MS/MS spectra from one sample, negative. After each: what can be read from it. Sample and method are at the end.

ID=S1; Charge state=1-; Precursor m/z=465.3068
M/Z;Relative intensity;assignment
59.0138;1000;C2H3O2-
405.2860;378;C21H41O7- loss of C2H4O2
121.0295;34;
406.2875;28;
87.0087;22;
$$$$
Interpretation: Formula only (level 4): ion C23H45O9-; adduct uncertain. tR 20.9 min. CE 30.

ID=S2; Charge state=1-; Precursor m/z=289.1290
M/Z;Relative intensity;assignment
59.0138;1000;C2H3O2-
228.9742;106;
60.0172;91;
204.9747;84;
186.9627;54;
203.9726;45;
289.1284;25;C13H21O7- (precursor)
239.7877;24;
$$$$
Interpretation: Ion formula C13H21O7-; adduct and structure open. Another ion of the same compound would help confirm this. tR 20.9 min. CE 30.

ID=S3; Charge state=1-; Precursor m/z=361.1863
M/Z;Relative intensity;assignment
59.0138;1000;C2H3O2-
301.1681;356;
233.1775;299;
121.0300;288;C7H5O2-
$$$$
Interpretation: Ion formula C17H29O8-; adduct and structure open. tR 20.9 min. CE 30.

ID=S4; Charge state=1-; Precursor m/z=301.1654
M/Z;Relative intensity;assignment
121.0296;1000;C7H5O2- loss of C8H20O4
59.0139;668;C2H3O2-
72.9933;251;C2HO3-
301.1639;215;C15H25O6- (precursor)
204.8935;170;
160.1708;167;
$$$$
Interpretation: Ion formula C15H25O6-; adduct and structure open. tR 20.9 min. CE 30.

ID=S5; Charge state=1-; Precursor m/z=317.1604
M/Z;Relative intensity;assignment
59.0140;1000;C2H3O2-
99.0454;915;C5H7O2-
317.1592;532;C15H25O7- (precursor)
226.9848;412;
87.0091;404;C3H3O3-
57.0344;376;C3H5O-
227.7813;323;
$$$$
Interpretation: Ion formula C15H25O7-; adduct and structure open. tR 21.0 min. CE 30.

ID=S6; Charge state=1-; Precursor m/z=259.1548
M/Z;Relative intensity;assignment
121.0296;1000;C7H5O2- loss of C6H18O3
259.1539;415;C13H23O5- (precursor)
87.0088;402;C3H3O3- loss of C10H20O2
57.0347;312;C3H5O-
224.2025;294;
59.0141;289;C2H3O2-
143.0720;250;C7H11O3- loss of C6H12O2
253.0097;239;
$$$$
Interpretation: Ion formula C13H23O5-; adduct and structure open. tR 21.0 min. CE 30.

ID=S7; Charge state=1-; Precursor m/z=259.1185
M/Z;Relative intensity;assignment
259.1194;1000;C12H19O6- (precursor)
121.0298;917;C7H5O2- loss of C5H14O4
87.0090;590;C3H3O3- loss of C9H16O3
99.0458;473;C5H7O2- loss of C7H12O4
59.0137;419;C2H3O2-
57.0347;308;C3H5O-
142.1849;247;
$$$$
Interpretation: Ion formula C12H19O6-; adduct and structure open. tR 21.0 min. CE 30.

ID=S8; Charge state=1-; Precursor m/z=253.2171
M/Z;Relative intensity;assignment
253.2169;1000;C16H29O2- (precursor)
209.1547;209;C13H21O2- loss of C3H8
171.1026;120;
127.0763;72;C7H11O2- loss of C9H18
59.0135;27;C2H3O2- loss of C14H26
111.0450;18;C6H7O2- loss of C10H22
171.0667;17;
97.0656;15;C6H9O- loss of C10H20O
57.0344;14;C3H5O- loss of C13H24O
87.0085;14;
209.1911;13;C14H25O- loss of C2H4O
73.0295;13;C3H5O2- loss of C13H24
151.0755;12;
165.1279;12;C11H17O- loss of C5H12O
209.1177;11;
210.1570;11;
115.0395;11;
209.0809;10;
$$$$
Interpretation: Likely formula C16H30O2 ([M-H]-, ion C16H29O2-). Class: Fatty Acyls. tR 21.0 min. CE 30.

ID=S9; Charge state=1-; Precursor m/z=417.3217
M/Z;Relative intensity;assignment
59.0139;1000;C2H3O2-
120.8361;239;
203.8147;200;
209.8224;171;
$$$$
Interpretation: Ion formula C23H45O6-; adduct and structure open. tR 21.0 min. CE 30.

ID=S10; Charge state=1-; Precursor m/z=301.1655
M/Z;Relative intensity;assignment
121.0295;1000;C7H5O2- loss of C8H20O4
59.0139;794;C2H3O2-
72.9932;385;C2HO3-
108.1337;272;
$$$$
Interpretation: Ion formula C15H25O6-; adduct and structure open. tR 21.0 min. CE 30.

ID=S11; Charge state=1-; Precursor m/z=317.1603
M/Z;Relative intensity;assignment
59.0138;1000;C2H3O2-
99.0450;669;C5H7O2-
317.1602;410;C15H25O7- (precursor)
87.0086;331;C3H3O3-
57.0345;198;C3H5O-
113.0607;194;C6H9O2-
226.9866;190;
143.0714;189;C7H11O3- loss of C8H14O4
235.9736;156;
257.1401;133;C13H21O5- loss of C2H4O2
95.0497;93;C6H7O-
73.0293;91;C3H5O2-
87.0451;89;C4H7O2-
97.0658;84;C6H9O-
259.1196;81;C12H19O6- loss of C3H6O
257.1041;64;
127.0766;58;C7H11O2- loss of C8H14O5
191.9845;56;
$$$$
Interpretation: Ion formula probably C15H25O7-. tR 21.0 min. CE 30.

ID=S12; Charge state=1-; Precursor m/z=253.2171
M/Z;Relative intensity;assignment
253.2171;1000;C16H29O2- (precursor)
209.1548;194;C13H21O2- loss of C3H8
171.1026;118;
127.0764;64;C7H11O2- loss of C9H18
59.0138;31;C2H3O2- loss of C14H26
171.0663;20;
209.0800;19;
115.0401;18;
209.1920;15;C14H25O- loss of C2H4O
97.0663;15;C6H9O- loss of C10H20O
151.0762;14;
57.0346;13;C3H5O- loss of C13H24O
210.1574;13;
87.0087;12;
111.0453;11;C6H7O2- loss of C10H22
111.0082;10;
153.0919;9;C9H13O2- loss of C7H16
109.0656;9;C7H9O- loss of C9H20O
$$$$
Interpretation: Likely formula C16H30O2 ([M-H]-, ion C16H29O2-). Class: Fatty Acyls. tR 21.1 min. CE 30.

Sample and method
Source: Caenorhabditis elegans
MS platform: Thermo Orbitrap ID-X Tribrid
Study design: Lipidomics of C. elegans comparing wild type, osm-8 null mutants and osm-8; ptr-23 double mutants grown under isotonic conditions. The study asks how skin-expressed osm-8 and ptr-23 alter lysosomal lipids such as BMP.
Sample: medium: NGM plates with OP50, 51 mM NaCl; genotype: osm-8(dr170) ptr-23(dr180) double mutant; time: day 1 adult; material: whole worms (day 1 adults); method: negative mode lipidomics, C18
Study: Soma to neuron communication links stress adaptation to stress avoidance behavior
